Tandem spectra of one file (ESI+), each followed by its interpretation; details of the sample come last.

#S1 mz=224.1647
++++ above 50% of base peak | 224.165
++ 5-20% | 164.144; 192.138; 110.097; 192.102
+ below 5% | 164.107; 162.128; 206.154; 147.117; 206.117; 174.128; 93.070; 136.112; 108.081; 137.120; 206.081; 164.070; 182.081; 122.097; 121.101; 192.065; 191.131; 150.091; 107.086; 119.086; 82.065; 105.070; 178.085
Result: Tentative composition C13H22NO2+. (p = 0.88). Eluted at 228 s.
Annotated peaks: 224.165 precursor; 206.154 C13H20NO+ (H2O lost); 192.138 C12H18NO+ (CH4O lost); 174.128 C12H16N+ (CH6O2 lost); 164.144 C11H18N+ (C2H4O2 lost); 164.107 C10H14NO+ (C3H8O lost); 162.128 C11H16N+ (C2H6O2 lost); 147.117 C11H15+ (C2H7NO2 lost); 136.112 C9H14N+ (C4H8O2 lost); 122.097 C8H12N+; 121.101 C9H13+; 110.097 C7H12N+; 108.081 C7H10N+; 93.070 C7H9+

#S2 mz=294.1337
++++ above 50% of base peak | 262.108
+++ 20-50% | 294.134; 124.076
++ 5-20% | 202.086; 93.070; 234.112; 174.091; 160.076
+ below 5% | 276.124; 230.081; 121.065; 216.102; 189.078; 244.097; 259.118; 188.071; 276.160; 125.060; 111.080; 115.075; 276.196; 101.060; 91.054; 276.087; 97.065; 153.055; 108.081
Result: Ion C15H20NO5+, likely [M+H]+ of C15H19NO5; structure open. (p = 0.85). Eluted at 230 s.
Annotated peaks: 294.134 precursor; 276.124 C15H18NO4+ (H2O lost); 262.108 C14H16NO4+ (CH4O lost); 234.112 C13H16NO3+ (C2H4O2 lost); 230.081 C13H12NO3+ (C2H8O2 lost); 216.102 C13H14NO2+ (C2H6O3 lost); 202.086 C12H12NO2+ (C3H8O3 lost); 174.091 C11H12NO+; 160.076 C10H10NO+; 124.076 C7H10NO+; 121.065 C8H9O+; 93.070 C7H9+

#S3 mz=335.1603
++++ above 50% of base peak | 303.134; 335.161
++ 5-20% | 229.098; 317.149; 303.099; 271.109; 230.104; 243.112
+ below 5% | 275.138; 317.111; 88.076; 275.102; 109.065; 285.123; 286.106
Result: Ion formula C17H23N2O5+; adduct and structure open. (p = 0.90). Eluted at 230 s.
Annotated peaks: 335.161 precursor; 303.134 C16H19N2O4+ (CH4O lost); 275.138 C15H19N2O3+ (C2H4O2 lost); 271.109 C15H15N2O3+ (C2H8O2 lost); 243.112 C14H15N2O2+ (C3H8O3 lost); 229.098 C13H13N2O2+

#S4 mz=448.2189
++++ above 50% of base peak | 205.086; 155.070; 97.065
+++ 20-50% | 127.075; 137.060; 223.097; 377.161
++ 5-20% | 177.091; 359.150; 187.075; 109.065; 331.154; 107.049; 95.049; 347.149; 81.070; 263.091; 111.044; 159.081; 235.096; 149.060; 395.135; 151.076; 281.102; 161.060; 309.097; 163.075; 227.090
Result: Ion C20H34NO10+, likely [M+NH4]+ of C20H30O10; structure open. (p = 0.97). Eluted at 231 s.
Annotated peaks: 359.150 C20H23O6+ (H11NO4 lost); 347.149 C19H23O6+; 331.154 C19H23O5+; 235.096 C13H15O4+; 223.097 C12H15O4+; 205.086 C12H13O3+; 187.075 C12H11O2+; 177.091 C11H13O2+; 163.075 C10H11O2+; 161.060 C10H9O2+; 159.081 C11H11O+; 155.070 C8H11O3+; 151.076 C9H11O2+; 149.060 C9H9O2+; 137.060 C8H9O2+; 127.075 C7H11O2+; 111.044 C6H7O2+; 109.065 C7H9O+; 107.049 C7H7O+; 97.065 C6H9O+; 95.049 C6H7O+; 81.070 C6H9+

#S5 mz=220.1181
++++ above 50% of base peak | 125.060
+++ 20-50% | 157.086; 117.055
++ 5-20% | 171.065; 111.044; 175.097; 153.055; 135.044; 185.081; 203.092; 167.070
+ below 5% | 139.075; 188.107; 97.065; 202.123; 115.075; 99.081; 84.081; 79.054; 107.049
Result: Ion formula C9H18NO5+; adduct and structure open. (p = 1.00). Eluted at 232 s.
Annotated peaks: 203.092 C9H15O5+ (NH3 lost); 185.081 C9H13O4+ (H2O + NH3 lost); 175.097 C8H15O4+ (CH3NO lost); 171.065 C8H11O4+ (CH7NO lost); 167.070 C9H11O3+ (2 H2O + NH3 lost); 157.086 C8H13O3+ (CH5NO2 lost); 153.055 C8H9O3+ (CH9NO2 lost); 139.075 C8H11O2+ (CH7NO3 lost); 135.044 C8H7O2+ (CH11NO3 lost); 125.060 C7H9O2+ (C2H9NO3 lost); 117.055 C5H9O3+; 111.044 C6H7O2+; 97.065 C6H9O+

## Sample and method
Mass spectrometer: Q Exactive
Study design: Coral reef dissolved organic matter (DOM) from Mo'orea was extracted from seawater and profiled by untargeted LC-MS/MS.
Run type: standard
Method: Q Exactive LC-MS/MS, PPL extract
Project: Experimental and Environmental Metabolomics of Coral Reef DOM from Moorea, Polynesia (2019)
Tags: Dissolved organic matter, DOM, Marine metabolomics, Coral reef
